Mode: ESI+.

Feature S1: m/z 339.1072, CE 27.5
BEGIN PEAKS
69.0342,0.115 C4H5O+
81.0340,0.032
89.0390,0.064 C7H5+
97.0287,0.022
117.0336,0.243 C8H5O+
127.0390,0.042 C6H7O3+
145.0282,0.573 C9H5O2+
149.0597,0.080 C9H9O2+
177.0544,1.000 C10H9O3+
178.0576,0.039
321.0965,0.036
END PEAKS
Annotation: The ion is C16H19O8+.

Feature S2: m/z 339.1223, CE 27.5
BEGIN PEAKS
69.0343,0.100 C4H5O+
81.0707,0.066 C6H9+
91.0547,0.053 C7H7+
97.0652,0.059 C6H9O+
105.0700,0.056 C8H9+
109.0650,0.055 C7H9O+
117.0337,0.221 C8H5O+
121.0650,0.064 C8H9O+
123.0442,0.467 C7H7O2+
137.0596,0.759 C8H9O2+
145.0283,0.489 C9H5O2+
147.0439,0.068 C9H7O2+
149.0596,0.280 C9H9O2+
160.0520,0.153 C10H8O2+•
161.0595,0.075 C10H9O2+
163.0753,0.056 C10H11O2+
175.0755,0.103 C11H11O2+
177.0545,1.000 C10H9O3+
189.0545,0.501 C11H9O3+
203.0700,0.305 C12H11O3+
215.0700,0.082 C13H11O3+
339.1228,0.211 C20H19O5+ precursor
END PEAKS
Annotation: Best ion formula, uncertain: C20H19O5+.

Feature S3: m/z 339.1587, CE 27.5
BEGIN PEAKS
69.0342,0.048 C4H5O+
79.0548,0.069 C6H7+
91.0547,0.060 C7H7+
103.0543,0.065 C8H7+
105.0702,0.119 C8H9+
107.0493,0.089 C7H7O+
109.0649,0.085 C7H9O+
117.0337,0.072 C8H5O+
135.0803,0.097 C9H11O+
137.0596,1.000 C8H9O2+
143.0854,0.066 C11H11+
145.0283,0.145 C9H5O2+
161.0594,0.066 C10H9O2+
161.0960,0.070 C11H13O+
163.0752,0.398 C10H11O2+
171.0801,0.110 C12H11O+
174.0675,0.086
177.0545,0.276 C10H9O3+
189.0908,0.523 C12H13O2+
203.1064,0.178 C13H15O2+
215.1067,0.061 C14H15O2+
339.1584,0.332 C21H23O4+ precursor
END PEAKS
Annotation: The ion is C21H23O4+.

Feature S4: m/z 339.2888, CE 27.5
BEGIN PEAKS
55.0550,0.317 C4H7+
57.0343,0.174 C3H5O+
57.0707,0.136 C4H9+
67.0549,0.253 C5H7+
69.0706,0.488 C5H9+
69.9338,0.048
71.0863,0.082 C5H11+
79.0548,0.117 C6H7+
81.0704,0.278 C6H9+
83.0861,0.307 C6H11+
93.0702,0.145 C7H9+
95.0859,0.243 C7H11+
97.0651,0.043 C6H9O+
97.1015,0.180 C7H13+
107.0857,0.098 C8H11+
109.1014,0.123 C8H13+
111.1170,0.047 C8H15+
121.1012,0.145 C9H13+
135.1167,0.117 C10H15+
149.1325,0.057 C11H17+
265.2520,0.046 C18H33O+ loss of C3H6O2
339.2890,1.000 C21H39O3+ precursor
END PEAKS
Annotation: Likely formula C21H40O4 ([M+H-H2O]+, ion C21H39O3+). Likely class: Glycerolipids.

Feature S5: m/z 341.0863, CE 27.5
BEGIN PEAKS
85.0290,0.046 C4H5O2+
147.0438,0.044 C9H7O2+
175.0389,0.256 C10H7O3+
179.0337,0.079 C9H7O4+
189.0543,0.085 C11H9O3+
191.0338,1.000 C10H7O4+
192.0416,0.069
203.0337,0.198 C11H7O4+
213.0542,0.030
215.0334,0.053 C12H7O4+
217.0495,0.226 C12H9O4+
221.0443,0.956 C11H9O5+
231.0644,0.051 C13H11O4+
241.0489,0.052 C14H9O4+
245.0444,0.341 C13H9O5+ loss of C2H8O4
257.0444,0.128 C14H9O5+ loss of CH8O4
269.0440,0.138 C15H9O5+ loss of H8O4
275.0549,0.193 C14H11O6+ loss of CH6O3
287.0549,0.156 C15H11O6+ loss of 3 H2O
305.0653,0.094 C15H13O7+ loss of 2 H2O
323.0757,0.031
341.0862,0.029 C15H17O9+ precursor
END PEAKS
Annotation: The ion is C15H17O9+.
